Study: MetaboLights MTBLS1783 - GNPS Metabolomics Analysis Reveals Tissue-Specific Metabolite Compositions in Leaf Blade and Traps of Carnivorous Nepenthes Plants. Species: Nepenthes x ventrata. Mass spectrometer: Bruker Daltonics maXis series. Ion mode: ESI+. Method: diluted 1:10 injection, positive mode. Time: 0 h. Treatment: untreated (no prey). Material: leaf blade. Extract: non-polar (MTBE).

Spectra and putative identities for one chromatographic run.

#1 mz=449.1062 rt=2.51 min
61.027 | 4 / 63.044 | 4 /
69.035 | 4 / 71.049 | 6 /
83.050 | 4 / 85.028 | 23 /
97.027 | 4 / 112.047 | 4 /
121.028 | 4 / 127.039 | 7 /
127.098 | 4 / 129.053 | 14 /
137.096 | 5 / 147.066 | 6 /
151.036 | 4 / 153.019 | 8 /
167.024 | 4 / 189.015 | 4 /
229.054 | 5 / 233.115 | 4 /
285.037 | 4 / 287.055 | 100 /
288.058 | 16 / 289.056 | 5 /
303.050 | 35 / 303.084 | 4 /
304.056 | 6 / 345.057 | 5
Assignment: [M+H]+ of C21H20O11. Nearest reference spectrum quercitrin, CC1OC(Oc2c(-c3ccc(O)c(O)c3)oc3cc(O)cc(O)c3c2=O)C(O)C(O)C1O; the fit is partial, so an isomer is as likely.
Peak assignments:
  71.049 = C4H7O+
  85.028 = C4H5O2+
  97.027 = C5H5O2+
  121.028 = C7H5O2+
  127.039 = C6H7O3+
  229.054 = C6H13O9+
  287.055 = C15H11O6+
  303.050 = C15H11O7+

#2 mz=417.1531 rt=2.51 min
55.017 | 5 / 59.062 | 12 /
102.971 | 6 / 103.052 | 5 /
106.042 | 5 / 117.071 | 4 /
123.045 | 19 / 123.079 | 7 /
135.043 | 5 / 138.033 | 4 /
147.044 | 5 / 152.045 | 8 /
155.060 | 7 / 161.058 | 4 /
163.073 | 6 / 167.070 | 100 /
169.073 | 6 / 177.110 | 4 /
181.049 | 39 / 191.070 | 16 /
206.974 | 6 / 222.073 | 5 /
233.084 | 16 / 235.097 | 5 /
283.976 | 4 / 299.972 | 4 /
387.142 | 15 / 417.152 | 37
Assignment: Composition C22H25O8+; not identified further. Class: Furanoid lignans.
Peak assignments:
  55.017 = C3H3O+
  117.071 = C9H9+
  123.079 = C8H11O+
  135.043 = C8H7O2+
  147.044 = C9H7O2+
  167.070 = C9H11O3+
  181.049 = C9H9O4+
  191.070 = C11H11O3+
  235.097 = C13H15O4+
  387.142 = C21H23O7+
  417.152 = C22H25O8+ (precursor)

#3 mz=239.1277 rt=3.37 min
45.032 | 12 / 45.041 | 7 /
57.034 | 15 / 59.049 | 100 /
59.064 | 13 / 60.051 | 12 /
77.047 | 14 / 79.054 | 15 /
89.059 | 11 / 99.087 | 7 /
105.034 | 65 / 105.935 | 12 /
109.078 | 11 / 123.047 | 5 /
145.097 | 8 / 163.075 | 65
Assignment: C13H19O4+; most likely C13H18O4 as [M+H]+. No structure assigned.
Peak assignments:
  57.034 = C3H5O+
  59.049 = C3H7O+
  79.054 = C6H7+
  89.059 = C4H9O2+
  105.034 = C7H5O+
  163.075 = C10H11O2+
